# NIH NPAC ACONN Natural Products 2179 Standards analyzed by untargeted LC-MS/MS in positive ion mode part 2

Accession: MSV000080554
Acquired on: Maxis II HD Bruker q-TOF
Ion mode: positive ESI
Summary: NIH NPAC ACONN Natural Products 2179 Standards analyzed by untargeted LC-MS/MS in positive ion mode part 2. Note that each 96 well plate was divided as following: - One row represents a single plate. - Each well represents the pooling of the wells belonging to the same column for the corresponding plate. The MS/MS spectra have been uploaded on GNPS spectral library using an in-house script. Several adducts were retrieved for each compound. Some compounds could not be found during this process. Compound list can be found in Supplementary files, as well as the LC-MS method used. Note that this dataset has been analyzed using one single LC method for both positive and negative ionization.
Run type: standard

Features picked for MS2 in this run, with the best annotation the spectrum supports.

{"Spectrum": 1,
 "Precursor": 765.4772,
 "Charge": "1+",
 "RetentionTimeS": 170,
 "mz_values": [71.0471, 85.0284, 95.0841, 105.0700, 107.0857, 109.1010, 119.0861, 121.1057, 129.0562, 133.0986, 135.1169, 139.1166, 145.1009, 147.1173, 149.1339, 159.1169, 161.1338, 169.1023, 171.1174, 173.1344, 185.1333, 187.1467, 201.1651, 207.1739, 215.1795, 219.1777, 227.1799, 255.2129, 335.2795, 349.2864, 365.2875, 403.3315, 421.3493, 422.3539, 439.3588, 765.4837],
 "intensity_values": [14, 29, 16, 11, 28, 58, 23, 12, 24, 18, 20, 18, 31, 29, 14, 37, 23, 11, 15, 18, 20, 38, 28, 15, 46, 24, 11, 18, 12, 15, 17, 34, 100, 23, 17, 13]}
The ion is C42H69O12+. Confidence 0.90.

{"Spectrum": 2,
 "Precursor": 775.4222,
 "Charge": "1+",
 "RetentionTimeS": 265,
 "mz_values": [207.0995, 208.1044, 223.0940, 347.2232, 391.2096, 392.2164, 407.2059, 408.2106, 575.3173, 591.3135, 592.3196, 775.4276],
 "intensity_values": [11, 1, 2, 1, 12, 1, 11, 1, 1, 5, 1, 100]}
C40H64NaO13+; most likely C40H64O13 as [M+Na]+. No structure assigned. Likely class: Macrolides and analogues. Confidence 0.92.
Ranked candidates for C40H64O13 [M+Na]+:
  CC1CC2CCC(O2)C(C)C(=O)OC(C)CC2CC(O)C(O2)C(C)C(=O)OC(C)CC2CCC(O2)C(C)C(=O)OC(C)CC2CCC(O2)C(C)C(=O)O1 (in silico): 0.06
  CC1CC2CCC(O2)C(C)C(=O)OC(C)CC2CCC(O2)C(CO)C(=O)OC(C)CC2CCC(O2)C(C)C(=O)OC(C)CC2CCC(O2)C(C)C(=O)O1 (in silico): 0.03
  CC1CC2CCC(O2)C(C)C(=O)OC(C)CC2CCC(O2)C(C)C(=O)OC(CO)CC2CCC(O2)C(C)C(=O)OC(C)CC2CCC(O2)C(C)C(=O)O1 (in silico): 0.03
  other: 0.88

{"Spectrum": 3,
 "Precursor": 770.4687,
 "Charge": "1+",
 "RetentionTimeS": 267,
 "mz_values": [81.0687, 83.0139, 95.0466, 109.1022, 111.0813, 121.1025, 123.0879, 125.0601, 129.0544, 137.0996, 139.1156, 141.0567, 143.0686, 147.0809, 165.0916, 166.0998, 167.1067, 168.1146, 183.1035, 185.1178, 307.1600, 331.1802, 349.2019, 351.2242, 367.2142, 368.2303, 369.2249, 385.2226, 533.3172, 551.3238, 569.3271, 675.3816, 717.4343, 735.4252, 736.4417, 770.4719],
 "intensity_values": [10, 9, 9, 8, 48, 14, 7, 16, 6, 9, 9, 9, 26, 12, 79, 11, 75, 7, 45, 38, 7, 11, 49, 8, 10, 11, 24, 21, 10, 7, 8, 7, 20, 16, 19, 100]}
The ion is C40H68NO13+. Confidence 0.98.

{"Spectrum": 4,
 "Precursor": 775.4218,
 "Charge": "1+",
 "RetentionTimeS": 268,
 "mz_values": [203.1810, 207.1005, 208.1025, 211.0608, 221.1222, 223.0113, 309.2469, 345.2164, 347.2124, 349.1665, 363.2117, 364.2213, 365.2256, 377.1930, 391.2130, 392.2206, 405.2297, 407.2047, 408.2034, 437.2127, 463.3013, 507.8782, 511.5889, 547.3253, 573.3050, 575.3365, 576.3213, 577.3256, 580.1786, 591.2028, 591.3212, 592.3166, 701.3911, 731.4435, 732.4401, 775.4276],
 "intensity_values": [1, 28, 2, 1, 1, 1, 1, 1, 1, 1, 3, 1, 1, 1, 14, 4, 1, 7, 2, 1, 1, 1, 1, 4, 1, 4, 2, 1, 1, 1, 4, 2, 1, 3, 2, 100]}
C40H64NaO13+; most likely C40H64O13 as [M+Na]+. No structure assigned. Likely class: Macrolides and analogues. Confidence 0.96.
Ranked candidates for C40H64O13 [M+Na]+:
  CC1CC2CCC(O2)C(C)C(=O)OC(C)CC2CCC(O2)C(C)C(=O)OC(CO)CC2CCC(O2)C(C)C(=O)OC(C)CC2CCC(O2)C(C)C(=O)O1 (in silico): 0.04
  CC1CC2CCC(O2)C(C)C(=O)OC(C)CC2CCC(O2)C(CO)C(=O)OC(C)CC2CCC(O2)C(C)C(=O)OC(C)CC2CCC(O2)C(C)C(=O)O1 (in silico): 0.04
  CC1CC2CCC(O2)C(C)C(=O)OC(C)CC2CC(O)C(O2)C(C)C(=O)OC(C)CC2CCC(O2)C(C)C(=O)OC(C)CC2CCC(O2)C(C)C(=O)O1 (in silico): 0.04
  other: 0.88

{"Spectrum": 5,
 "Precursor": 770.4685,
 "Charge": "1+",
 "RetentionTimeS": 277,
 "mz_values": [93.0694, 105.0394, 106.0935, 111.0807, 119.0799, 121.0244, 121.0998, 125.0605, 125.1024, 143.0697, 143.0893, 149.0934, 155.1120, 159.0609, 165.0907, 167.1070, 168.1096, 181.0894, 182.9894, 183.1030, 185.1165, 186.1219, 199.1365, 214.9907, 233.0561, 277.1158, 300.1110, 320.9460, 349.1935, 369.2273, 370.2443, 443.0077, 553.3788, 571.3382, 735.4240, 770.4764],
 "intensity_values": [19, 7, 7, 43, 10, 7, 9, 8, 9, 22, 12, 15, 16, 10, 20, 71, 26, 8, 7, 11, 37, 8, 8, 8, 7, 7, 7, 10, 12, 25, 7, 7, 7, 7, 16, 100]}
The ion is C40H68NO13+. Likely class: Macrolides and analogues. Confidence 0.94.

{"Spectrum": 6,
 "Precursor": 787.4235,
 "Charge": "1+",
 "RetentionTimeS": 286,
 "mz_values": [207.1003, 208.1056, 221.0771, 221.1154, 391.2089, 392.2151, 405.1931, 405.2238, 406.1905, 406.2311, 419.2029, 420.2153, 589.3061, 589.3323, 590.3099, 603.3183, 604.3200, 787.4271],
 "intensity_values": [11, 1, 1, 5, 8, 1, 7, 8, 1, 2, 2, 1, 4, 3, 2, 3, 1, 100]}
C41H64NaO13+; most likely C41H64O13 as [M+Na]+. No structure assigned. Likely class: Macrolides and analogues. Confidence 0.92.
Ranked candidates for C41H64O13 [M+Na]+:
  CCC1CC2CCC(O2)C(C)C(=O)OC(CO)CC2C=CC(O2)C(C)C(=O)OC(C)CC2CCC(O2)C(C)C(=O)OC(C)CC2CCC(O2)C(C)C(=O)O1 (in silico): 0.13
  other: 0.87

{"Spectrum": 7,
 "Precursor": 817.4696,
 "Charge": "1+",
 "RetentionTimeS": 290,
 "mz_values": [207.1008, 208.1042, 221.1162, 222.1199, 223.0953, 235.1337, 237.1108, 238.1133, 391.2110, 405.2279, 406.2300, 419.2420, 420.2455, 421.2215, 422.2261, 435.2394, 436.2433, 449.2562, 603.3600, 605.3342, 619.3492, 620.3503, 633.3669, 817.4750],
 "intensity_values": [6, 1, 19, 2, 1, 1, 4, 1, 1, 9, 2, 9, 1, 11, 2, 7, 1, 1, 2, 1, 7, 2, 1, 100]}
C43H70NaO13+; most likely C43H70O13 as [M+Na]+. No structure assigned. Confidence 0.99.

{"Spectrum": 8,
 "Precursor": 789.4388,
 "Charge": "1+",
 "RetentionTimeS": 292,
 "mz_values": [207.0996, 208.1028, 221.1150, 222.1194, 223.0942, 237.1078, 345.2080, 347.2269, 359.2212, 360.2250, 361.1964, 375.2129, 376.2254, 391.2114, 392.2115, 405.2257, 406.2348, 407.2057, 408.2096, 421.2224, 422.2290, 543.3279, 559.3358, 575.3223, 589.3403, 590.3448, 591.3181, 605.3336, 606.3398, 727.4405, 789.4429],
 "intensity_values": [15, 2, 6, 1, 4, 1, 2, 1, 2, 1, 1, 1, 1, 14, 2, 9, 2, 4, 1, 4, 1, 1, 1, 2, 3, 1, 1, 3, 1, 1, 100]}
C41H66NaO13+; most likely C41H66O13 as [M+Na]+. No structure assigned. Likely class: Macrolides and analogues. Confidence 0.96.

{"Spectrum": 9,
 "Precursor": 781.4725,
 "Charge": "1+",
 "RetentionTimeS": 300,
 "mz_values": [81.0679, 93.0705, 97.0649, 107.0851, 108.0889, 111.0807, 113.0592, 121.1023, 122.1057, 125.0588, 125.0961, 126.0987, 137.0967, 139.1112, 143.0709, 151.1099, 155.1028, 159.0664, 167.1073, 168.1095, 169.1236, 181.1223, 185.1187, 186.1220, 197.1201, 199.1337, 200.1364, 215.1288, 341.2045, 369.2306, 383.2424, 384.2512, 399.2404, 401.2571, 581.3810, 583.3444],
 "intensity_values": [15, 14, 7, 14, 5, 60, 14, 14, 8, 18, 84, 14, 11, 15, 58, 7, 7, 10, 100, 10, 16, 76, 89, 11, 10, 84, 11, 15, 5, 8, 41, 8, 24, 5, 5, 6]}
C42H69O13+; most likely C42H68O13 as [M+H]+. No structure assigned. Confidence 0.93.

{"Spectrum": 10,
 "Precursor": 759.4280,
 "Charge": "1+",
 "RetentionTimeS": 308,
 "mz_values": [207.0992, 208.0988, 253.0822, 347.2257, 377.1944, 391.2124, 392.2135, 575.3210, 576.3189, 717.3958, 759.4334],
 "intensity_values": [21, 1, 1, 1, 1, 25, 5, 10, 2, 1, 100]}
The ion is C40H64NaO12+. Likely class: Macrolides and analogues. Confidence 0.99.

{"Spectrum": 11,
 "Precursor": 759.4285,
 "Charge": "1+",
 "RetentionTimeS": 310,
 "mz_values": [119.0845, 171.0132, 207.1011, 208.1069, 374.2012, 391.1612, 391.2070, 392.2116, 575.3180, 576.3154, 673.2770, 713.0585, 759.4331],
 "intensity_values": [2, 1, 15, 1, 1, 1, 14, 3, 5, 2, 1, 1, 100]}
The ion is C40H64NaO12+. Likely class: Macrolides and analogues. Confidence 0.99.

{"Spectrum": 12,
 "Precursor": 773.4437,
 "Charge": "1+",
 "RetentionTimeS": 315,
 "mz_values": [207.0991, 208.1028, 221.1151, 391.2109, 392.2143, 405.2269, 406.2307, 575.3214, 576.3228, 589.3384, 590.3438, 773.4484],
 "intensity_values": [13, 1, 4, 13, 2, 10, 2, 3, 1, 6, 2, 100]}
Monactin, CCC1CC2CCC(O2)C(C)C(=O)OC(C)CC2CCC(O2)C(C)C(=O)OC(C)CC2CCC(O2)C(C)C(=O)OC(C)CC2CCC(O2)C(C)C(=O)O1; C41H66O12, [M+Na]+. No standard was run. Likely class: Macrolides and analogues. Confidence 0.99.
Ranked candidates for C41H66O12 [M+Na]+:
  Monactin, CCC1CC2CCC(O2)C(C)C(=O)OC(C)CC2CCC(O2)C(C)C(=O)OC(C)CC2CCC(O2)C(C)C(=O)OC(C)CC2CCC(O2)C(C)C(=O)O1: 0.99
  other: 0.01
